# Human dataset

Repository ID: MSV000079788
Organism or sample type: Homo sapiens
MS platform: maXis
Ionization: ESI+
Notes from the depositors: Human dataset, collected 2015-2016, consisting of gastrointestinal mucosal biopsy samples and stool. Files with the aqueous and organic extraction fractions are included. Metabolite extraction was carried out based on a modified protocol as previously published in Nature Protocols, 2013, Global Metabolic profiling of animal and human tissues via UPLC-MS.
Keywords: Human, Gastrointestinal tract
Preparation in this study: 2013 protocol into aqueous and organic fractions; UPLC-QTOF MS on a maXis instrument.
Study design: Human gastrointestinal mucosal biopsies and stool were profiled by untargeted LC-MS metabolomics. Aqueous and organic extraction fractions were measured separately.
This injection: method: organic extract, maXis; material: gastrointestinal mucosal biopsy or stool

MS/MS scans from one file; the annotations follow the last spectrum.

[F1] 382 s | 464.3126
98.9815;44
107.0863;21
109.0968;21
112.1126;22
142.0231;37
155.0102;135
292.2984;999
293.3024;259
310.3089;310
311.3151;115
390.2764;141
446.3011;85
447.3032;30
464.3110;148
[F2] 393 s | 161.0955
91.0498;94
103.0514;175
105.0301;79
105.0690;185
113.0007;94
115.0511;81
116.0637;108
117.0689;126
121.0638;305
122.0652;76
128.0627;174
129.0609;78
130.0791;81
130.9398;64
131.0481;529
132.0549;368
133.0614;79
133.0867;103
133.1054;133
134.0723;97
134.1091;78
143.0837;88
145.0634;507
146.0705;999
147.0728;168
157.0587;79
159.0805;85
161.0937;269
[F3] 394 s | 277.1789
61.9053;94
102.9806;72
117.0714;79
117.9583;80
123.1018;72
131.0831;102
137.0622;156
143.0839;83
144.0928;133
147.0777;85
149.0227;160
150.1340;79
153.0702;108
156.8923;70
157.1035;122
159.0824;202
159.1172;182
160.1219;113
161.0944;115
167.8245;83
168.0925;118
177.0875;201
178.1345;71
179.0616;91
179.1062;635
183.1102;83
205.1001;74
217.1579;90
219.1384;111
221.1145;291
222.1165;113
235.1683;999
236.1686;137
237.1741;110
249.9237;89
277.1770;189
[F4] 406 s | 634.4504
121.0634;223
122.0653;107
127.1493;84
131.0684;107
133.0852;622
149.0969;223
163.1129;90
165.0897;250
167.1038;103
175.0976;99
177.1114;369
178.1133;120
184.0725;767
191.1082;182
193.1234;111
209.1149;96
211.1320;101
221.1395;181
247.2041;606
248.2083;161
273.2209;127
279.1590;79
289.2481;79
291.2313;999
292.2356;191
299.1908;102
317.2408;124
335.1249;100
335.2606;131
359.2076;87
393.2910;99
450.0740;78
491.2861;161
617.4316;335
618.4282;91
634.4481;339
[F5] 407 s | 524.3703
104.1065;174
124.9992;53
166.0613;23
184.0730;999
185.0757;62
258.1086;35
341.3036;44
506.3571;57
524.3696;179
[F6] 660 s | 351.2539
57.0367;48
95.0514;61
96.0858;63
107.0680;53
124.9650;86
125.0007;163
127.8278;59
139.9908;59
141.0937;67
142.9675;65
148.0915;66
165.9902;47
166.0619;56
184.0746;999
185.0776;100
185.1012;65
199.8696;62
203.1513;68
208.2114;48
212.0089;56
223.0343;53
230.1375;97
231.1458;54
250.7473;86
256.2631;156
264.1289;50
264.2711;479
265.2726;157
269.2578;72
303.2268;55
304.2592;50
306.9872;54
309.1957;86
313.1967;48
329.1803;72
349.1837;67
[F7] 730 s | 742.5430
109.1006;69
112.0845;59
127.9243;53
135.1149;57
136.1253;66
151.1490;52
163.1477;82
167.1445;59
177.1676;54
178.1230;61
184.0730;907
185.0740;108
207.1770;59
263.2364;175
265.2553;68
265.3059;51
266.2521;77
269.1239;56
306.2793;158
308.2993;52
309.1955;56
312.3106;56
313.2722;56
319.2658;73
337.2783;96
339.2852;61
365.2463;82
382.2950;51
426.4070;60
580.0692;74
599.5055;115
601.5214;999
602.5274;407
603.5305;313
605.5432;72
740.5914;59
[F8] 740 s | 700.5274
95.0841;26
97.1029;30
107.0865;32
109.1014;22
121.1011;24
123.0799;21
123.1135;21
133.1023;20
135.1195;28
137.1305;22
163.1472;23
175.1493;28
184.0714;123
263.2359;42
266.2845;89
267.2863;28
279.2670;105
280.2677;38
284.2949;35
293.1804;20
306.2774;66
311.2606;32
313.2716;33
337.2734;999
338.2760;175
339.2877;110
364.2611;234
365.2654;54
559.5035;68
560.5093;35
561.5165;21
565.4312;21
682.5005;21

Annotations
F1 (464.3126): C23H46NO6P, [M+H]+: LPE O-18:2 or an isomer (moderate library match). The chain is known only by its carbons and double bonds.
F2 (161.0955): Peaks explained: 145.0634 C10H9O+, 131.0481 C9H7O+, 121.0638 C8H9O+, 105.0690 C8H9+. Composition C11H13O+; not identified further. (p = 1.00)
F3 (277.1789): Fragment formulas: 235.1683 C15H23O2+, 179.1062 C11H15O2+. Composition C17H25O3+; not identified further. (p = 0.96)
F4 (634.4504): No annotation.
F5 (524.3703): Fragments are those of a lysophosphatidylcholine. Mass fits LPC 18:0, C26H54NO7P, as [M+H]+. The spectrum gives chain length, not branching or attachment site.
F6 (351.2539): No annotation.
F7 (742.5430): Composition C41H77NO8P+; not identified further.
F8 (700.5274): Composition C39H75NO7P+; not identified further.
